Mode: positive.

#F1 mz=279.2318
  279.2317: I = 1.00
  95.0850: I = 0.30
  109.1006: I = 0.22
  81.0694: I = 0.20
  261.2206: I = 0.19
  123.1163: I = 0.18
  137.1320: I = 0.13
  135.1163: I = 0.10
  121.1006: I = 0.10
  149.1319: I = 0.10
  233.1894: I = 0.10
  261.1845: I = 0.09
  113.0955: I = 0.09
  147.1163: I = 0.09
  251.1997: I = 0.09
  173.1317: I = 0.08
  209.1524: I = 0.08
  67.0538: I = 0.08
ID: Fragments: 261.2206 C18H29O+, 109.1006 C8H13+, 95.0850 C7H11+, 81.0694 C6H9+. Composition C18H31O2+; not identified further. (p = 1.00). Retention time: 514 s.

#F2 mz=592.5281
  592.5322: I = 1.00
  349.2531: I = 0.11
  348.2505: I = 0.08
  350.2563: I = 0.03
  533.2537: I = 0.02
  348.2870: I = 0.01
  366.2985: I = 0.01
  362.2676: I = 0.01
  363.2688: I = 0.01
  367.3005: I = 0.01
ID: No annotation. Retention time: 835 s.

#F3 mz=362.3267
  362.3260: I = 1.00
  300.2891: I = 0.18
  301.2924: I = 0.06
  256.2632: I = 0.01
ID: Composition C20H44NO4+; not identified further. (p = 0.97). Retention time: 501 s.
Structure candidates for C20H43NO4 [M+H]+, most likely first: CCCCCCCCCCCCN(CCOCCO)CCOCCO (0.46); none of these (0.54)

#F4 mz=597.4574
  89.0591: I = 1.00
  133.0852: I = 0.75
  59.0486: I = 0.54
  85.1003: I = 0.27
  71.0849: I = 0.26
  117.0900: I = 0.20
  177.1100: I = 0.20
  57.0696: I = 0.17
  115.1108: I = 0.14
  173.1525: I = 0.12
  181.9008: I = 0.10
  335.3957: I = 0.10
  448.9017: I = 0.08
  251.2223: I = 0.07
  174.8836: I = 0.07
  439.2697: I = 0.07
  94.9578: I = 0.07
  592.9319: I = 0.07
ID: Fragment formulas: 133.0852 C6H13O3+, 117.0900 C6H13O2+, 89.0591 C4H9O2+, 85.1003 C6H13+, 71.0849 C5H11+, 59.0486 C3H7O+. Likely formula C31H64O10 ([M+H]+, ion C31H65O10+). Likely class: Organooxygen compounds. (p = 0.90). Retention time: 603 s.
Structure candidates for C31H64O10 [M+H]+, most likely first: CCCCCCCCCCCCCOCCOCCOCCOCCOCCOCCOCCOCCOCCO (0.17); CCCCCCCCCCCOCC(C)OCC(C)OCCOCCOCCOCCOCCOCCOCCO (0.04); CCCCCCCCCCOCC(C)OCC(C)OCC(C)OCCOCCOCCOCCOCCOCCO (0.03); CCCCCCCCCCCCOCC(C)OCCOCCOCCOCCOCCOCCOCCOCCO (in silico) (0.03); none of these (0.73)

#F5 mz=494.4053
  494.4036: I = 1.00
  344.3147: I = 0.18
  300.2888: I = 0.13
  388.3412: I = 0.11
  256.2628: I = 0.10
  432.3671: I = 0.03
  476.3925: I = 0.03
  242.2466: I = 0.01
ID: Assigned ions: 344.3147 C20H42NO3+, 300.2888 C18H38NO2+. Likely formula C26H55NO7 ([M+H]+, ion C26H56NO7+). (p = 0.93). Retention time: 503 s.
Structure candidates for C26H55NO7 [M+H]+, most likely first: CCCCCCCCCCCCN(CCOCCOCCO)CCOCCOCCOCCO (in silico) (0.22); none of these (0.78)

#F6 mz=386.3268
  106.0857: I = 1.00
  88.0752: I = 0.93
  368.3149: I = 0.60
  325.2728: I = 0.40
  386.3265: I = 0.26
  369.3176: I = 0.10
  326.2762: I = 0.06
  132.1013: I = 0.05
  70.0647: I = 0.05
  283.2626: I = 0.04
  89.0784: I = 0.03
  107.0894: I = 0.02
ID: Composition C22H44NO4+; not identified further. (p = 1.00). Retention time: 555 s.

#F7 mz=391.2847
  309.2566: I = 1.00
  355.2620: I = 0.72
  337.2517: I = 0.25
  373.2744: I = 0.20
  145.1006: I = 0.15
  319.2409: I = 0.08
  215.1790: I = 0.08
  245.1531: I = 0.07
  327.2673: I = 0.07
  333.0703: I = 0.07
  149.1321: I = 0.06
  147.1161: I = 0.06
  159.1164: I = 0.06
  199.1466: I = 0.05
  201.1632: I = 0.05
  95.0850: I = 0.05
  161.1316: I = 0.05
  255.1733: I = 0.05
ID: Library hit: 12-Ketolithocholic acid; C24H38O4; [M+H]+; CC(CCC(=O)O)C1CCC2C3CCC4CC(O)CCC4(C)C3CC(=O)C12C. Belongs to Steroids and steroid derivatives. Retention time: 506 s.

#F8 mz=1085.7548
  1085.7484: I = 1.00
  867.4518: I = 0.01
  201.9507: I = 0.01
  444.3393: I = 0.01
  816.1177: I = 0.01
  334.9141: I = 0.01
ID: Unknown. Retention time: 624 s.

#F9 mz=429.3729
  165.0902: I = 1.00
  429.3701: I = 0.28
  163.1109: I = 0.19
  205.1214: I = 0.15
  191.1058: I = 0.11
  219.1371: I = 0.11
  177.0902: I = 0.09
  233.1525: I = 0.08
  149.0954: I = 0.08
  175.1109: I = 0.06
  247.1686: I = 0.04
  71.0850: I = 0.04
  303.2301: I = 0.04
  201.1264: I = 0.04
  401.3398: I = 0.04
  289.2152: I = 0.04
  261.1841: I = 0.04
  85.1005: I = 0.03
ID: Fragments: 219.1371 C14H19O2+, 205.1214 C13H17O2+, 191.1058 C12H15O2+, 177.0902 C11H13O2+, 165.0902 C10H13O2+, 163.1109 C11H15O+. Composition C29H49O2+; not identified further. Likely class: Prenol lipids. (p = 0.99). Retention time: 791 s.

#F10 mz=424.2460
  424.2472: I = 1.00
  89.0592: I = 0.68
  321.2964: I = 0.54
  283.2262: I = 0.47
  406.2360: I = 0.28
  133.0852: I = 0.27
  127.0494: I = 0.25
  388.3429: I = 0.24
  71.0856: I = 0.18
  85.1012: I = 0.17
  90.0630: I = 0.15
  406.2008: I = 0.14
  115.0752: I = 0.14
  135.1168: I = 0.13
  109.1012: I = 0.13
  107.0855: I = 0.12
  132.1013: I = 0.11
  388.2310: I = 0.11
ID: Peaks explained: 283.2262 C17H31O3+, 133.0852 C6H13O3+, 89.0592 C4H9O2+, 71.0856 C5H11+. lysophosphatidylethanolamine; LPE 14:1; C19H38NO7P; [M+H]+. Retention time: 487 s.

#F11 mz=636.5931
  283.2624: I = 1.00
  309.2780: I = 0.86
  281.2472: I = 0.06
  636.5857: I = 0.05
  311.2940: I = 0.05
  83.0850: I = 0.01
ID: Ion formula probably C40H78NO4+. (p = 0.87). Retention time: 702 s.

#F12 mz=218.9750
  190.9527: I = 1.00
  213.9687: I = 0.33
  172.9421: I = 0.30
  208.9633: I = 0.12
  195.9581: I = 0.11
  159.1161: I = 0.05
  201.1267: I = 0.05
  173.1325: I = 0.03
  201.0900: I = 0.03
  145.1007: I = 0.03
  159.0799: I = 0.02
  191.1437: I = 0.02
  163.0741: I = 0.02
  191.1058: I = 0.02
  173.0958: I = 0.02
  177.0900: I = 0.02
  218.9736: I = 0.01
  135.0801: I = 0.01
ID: Unknown. Retention time: 841 s.

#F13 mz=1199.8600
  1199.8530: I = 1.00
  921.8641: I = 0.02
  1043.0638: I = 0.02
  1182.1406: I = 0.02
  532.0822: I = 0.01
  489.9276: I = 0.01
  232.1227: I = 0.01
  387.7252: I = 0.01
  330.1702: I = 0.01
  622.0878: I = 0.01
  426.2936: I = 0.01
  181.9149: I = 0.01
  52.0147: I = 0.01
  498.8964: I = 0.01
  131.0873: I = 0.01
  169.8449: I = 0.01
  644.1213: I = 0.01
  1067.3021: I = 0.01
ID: Not annotated. Retention time: 718 s.

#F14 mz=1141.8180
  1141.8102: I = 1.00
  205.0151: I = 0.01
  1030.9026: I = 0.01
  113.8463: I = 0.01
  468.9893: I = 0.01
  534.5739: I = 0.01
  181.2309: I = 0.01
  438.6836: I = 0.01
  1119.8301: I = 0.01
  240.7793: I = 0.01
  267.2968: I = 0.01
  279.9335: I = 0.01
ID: No confident match or formula. Retention time: 701 s.

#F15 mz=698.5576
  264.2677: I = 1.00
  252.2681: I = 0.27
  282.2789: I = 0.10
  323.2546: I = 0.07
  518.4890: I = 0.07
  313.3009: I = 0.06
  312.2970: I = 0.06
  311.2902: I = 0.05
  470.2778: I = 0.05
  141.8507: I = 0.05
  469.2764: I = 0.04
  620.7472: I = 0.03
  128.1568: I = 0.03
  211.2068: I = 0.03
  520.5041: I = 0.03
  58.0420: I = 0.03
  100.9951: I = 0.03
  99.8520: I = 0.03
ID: HexCer 18:1;O2/16:1, C40H75NO8, [M+H]+; hexosylceramide by its class-specific fragments. Retention time: 732 s.

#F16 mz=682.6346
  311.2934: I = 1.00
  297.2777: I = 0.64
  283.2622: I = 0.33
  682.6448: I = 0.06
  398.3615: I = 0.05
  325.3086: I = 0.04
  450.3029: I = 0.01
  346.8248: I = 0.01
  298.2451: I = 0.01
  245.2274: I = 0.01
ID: Main product ions: 311.2934 C20H39O2+, 297.2777 C19H37O2+, 283.2622 C18H35O2+. Ion formula probably C42H84NO5+. (p = 0.64). Retention time: 813 s.
Structure candidates for C42H83NO5 [M+H]+, most likely first: CCCCCCCCCCCCCCCCCC(=O)OCCN(CCO)CCOC(=O)CCCCCCCCCCCCCCCCC (0.30); none of these (0.70)

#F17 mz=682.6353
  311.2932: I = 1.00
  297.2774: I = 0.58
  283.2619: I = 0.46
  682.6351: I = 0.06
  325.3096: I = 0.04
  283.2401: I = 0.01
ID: Main product ions: 311.2932 C20H39O2+, 297.2774 C19H37O2+, 283.2619 C18H35O2+. Ion formula probably C42H84NO5+. (p = 0.64). Retention time: 779 s.
Structure candidates for C42H83NO5 [M+H]+, most likely first: CCCCCCCCCCCCCCCCCC(=O)OCCN(CCO)CCOC(=O)CCCCCCCCCCCCCCCCC (0.30); none of these (0.70)

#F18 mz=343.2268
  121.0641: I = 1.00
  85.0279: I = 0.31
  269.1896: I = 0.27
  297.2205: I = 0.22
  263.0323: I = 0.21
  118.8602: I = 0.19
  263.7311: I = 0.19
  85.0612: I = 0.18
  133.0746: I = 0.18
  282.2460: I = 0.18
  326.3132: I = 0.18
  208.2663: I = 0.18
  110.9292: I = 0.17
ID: Composition C22H31O3+; not identified further. (p = 0.98). Retention time: 498 s.

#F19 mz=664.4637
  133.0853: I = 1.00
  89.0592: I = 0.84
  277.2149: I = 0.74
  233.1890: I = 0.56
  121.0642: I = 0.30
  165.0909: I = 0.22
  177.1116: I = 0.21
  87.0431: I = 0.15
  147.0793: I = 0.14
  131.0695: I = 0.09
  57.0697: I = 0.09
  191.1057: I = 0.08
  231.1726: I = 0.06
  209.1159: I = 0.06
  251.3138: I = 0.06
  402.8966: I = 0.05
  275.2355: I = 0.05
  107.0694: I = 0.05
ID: Likely formula C34H62O11 ([M+NH4]+, ion C34H66NO11+). (p = 0.96). Retention time: 570 s.
Structure candidates for C34H62O11 [M+NH4]+, most likely first: Oxtoxynol-10, CC(C)(C)CC(C)(C)c1ccc(OCCOCCOCCOCCOCCOCCOCCOCCOCCOCCO)cc1 (0.48); CCCCCCCCc1ccc(OCCOCCOCCOCCOCCOCCOCCOCCOCCOCCO)cc1 (0.10); none of these (0.42)

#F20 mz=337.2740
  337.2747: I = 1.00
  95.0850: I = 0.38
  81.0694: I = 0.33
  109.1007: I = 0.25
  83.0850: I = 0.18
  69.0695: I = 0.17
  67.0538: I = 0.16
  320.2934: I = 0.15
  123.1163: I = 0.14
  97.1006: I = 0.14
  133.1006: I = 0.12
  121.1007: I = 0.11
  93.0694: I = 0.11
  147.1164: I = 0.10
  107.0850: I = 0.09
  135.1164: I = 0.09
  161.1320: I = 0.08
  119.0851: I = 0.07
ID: Main product ions: 109.1007 C8H13+, 95.0850 C7H11+, 83.0850 C6H11+, 81.0694 C6H9+, 69.0695 C5H9+, 67.0538 C5H7+. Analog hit: FA 18:1;O methyl ester | [M+H-H2O]+ | delta +42.0106 | +C2H2O. That gives C21H37O3+. Treat the relationship as a lead only. Retention time: 535 s.

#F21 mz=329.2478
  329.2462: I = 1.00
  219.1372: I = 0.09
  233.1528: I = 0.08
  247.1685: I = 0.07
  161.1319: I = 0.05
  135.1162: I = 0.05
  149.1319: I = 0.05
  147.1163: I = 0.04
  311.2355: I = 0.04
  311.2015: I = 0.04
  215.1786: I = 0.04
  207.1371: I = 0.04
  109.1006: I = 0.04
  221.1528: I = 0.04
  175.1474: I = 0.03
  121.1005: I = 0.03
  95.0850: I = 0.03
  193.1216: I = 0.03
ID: Fragment formulas: 247.1685 C16H23O2+, 233.1528 C15H21O2+, 219.1372 C14H19O2+, 161.1319 C12H17+. Composition C22H33O2+; not identified further. Likely class: Steroids and steroid derivatives. (p = 1.00). Retention time: 507 s.

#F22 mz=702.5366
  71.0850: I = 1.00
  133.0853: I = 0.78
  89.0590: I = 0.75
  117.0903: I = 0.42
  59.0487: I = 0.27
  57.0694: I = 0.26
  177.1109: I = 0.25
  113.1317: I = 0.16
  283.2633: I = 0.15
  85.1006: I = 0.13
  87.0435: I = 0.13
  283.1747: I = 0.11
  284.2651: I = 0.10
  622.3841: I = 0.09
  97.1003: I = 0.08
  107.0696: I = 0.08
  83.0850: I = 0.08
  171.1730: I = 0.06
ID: Likely formula C35H72O12 ([M+NH4]+, ion C35H76NO12+). Likely class: Organooxygen compounds. (p = 0.91). Retention time: 612 s.
Structure candidates for C35H72O12 [M+NH4]+, most likely first: CCCCCCCCCCCCCOCCOCCOCCOCCOCCOCCOCCOCCOCCOCCOCCO (0.30); CC(C)CCCCCCCCCCOCCOCCOCCOCCOCCOCCOCCOCCOCCOCCOCCO (0.08); none of these (0.62)

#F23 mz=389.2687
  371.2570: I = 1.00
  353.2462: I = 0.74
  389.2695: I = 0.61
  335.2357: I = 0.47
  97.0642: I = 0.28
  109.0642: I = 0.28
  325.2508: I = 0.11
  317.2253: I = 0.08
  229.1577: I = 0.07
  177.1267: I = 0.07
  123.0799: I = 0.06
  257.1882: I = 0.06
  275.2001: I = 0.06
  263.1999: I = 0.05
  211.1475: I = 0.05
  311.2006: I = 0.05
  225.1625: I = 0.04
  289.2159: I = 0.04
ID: Assigned ions: 371.2570 C24H35O3+, 353.2462 C24H33O2+, 335.2357 C24H31O+, 97.0642 C6H9O+. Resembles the [M+H]+ spectrum of hydroxyprogesterone (CC(=O)C1(O)CCC2C3CCC4=CC(=O)CCC4(C)C3CCC21C, m/z 331.2268); the precursor differs by +C3H6O. So [M+H]+ of C24H36O4. The formula is firmer than the structure. Retention time: 489 s.

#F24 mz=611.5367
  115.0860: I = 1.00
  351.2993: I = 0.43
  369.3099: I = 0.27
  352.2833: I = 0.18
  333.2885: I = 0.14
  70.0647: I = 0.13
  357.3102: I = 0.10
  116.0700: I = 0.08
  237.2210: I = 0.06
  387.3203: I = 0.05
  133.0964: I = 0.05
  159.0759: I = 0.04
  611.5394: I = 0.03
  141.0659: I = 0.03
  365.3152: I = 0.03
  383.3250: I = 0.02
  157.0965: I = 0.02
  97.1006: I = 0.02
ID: Peaks explained: 369.3099 C21H41N2O3+, 351.2993 C21H39N2O2+, 115.0860 C5H11N2O+. Likely formula C36H70N2O5 ([M+H]+, ion C36H71N2O5+). Likely class: Carboxylic acids and derivatives. (p = 0.98). Retention time: 636 s.
Structure candidates for C36H70N2O5 [M+H]+, most likely first: CCCCCCCCCCCCCC(CC(=O)NC(CCCN)C(=O)O)OC(=O)CCCCCCCCCCCC(C)C (in silico) (0.08); CCCCCCCCCCCCCCC(=O)OC(CCCCCCCCCCCCC)CC(=O)NC(CCCN)C(=O)O (in silico) (0.03); CC(C)CCCCCCCCCCCC(=O)OC(CCCCCCCCCCC(C)C)CC(=O)NC(CCCN)C(=O)O (in silico) (0.03); none of these (0.86)

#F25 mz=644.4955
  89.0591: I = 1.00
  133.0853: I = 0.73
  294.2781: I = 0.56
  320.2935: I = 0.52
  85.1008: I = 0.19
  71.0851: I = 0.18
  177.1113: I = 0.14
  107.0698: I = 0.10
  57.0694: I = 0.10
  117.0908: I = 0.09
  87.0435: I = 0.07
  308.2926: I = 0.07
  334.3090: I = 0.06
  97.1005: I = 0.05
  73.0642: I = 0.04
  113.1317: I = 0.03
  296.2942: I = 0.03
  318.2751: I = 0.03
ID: Composition C32H70NO11+; not identified further. Likely class: Organooxygen compounds. (p = 0.95). Retention time: 623 s.

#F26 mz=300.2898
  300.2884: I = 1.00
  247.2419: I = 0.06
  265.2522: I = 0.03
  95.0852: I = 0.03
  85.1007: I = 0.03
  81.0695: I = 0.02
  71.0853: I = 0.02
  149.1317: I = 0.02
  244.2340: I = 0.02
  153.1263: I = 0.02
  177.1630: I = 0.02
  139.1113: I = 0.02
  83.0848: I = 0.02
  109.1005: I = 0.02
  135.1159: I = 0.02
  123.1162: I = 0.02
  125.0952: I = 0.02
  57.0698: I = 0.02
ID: Fragments: 265.2522 C18H33O+, 247.2419 C18H31+, 95.0852 C7H11+, 85.1007 C6H13+, 81.0695 C6H9+, 71.0853 C5H11+. Composition C18H38NO2+; not identified further. (p = 1.00). Retention time: 500 s.

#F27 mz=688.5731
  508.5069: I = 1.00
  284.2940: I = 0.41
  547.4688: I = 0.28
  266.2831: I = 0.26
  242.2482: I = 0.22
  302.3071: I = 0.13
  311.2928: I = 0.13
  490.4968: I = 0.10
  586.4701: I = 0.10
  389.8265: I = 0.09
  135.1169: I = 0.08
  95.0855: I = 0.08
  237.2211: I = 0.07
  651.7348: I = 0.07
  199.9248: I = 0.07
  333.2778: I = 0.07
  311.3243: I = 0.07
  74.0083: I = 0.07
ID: Fragments: 508.5069 C33H66NO2+, 311.2928 C20H39O2+, 284.2940 C18H38NO+, 266.2831 C18H36N+. Likely formula C39H77NO8 ([M+H]+, ion C39H78NO8+). Likely class: Sphingolipids. (p = 0.94). Retention time: 734 s.

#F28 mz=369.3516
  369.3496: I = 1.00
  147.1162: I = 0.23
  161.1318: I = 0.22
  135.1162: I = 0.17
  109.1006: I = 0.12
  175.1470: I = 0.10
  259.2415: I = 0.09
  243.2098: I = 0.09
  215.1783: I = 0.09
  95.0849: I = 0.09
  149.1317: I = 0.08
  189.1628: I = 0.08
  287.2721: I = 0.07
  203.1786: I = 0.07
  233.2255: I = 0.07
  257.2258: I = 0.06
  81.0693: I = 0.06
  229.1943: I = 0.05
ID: Fragment formulas: 161.1318 C12H17+, 147.1162 C11H15+, 135.1162 C10H15+. Composition C27H45+; not identified further. (p = 1.00). Retention time: 916 s.

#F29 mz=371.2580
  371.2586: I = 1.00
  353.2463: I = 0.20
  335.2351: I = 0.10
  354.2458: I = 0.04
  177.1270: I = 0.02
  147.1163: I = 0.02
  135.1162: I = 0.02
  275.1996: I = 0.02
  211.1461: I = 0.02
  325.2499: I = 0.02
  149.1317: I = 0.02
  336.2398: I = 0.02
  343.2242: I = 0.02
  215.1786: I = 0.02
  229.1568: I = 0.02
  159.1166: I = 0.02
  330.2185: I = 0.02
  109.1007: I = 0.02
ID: Composition C24H35O3+; not identified further. Likely class: Steroids and steroid derivatives. (p = 0.99). Retention time: 490 s.

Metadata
Source given for the study: environmental samples
Instrument: LTQ Orbitrap Elite
Study design: Coastal water and aerosol were sampled near a polluted river mouth and a reference pier to test whether coastal water pollution transfers to the air in sea spray aerosol. Non-targeted LC-MS/MS profiled dissolved organic matter in water and aerosol extracts from several sites.
Sample: latitude and longitude as deposited: 32.55 N, 117.08 W; site: Tijuana River; extract: PPL solid-phase extraction; method: LC-MS/MS positive mode, LTQ Orbitrap Elite; material: seawater or river water; setting: river water (Tijuana River)
Data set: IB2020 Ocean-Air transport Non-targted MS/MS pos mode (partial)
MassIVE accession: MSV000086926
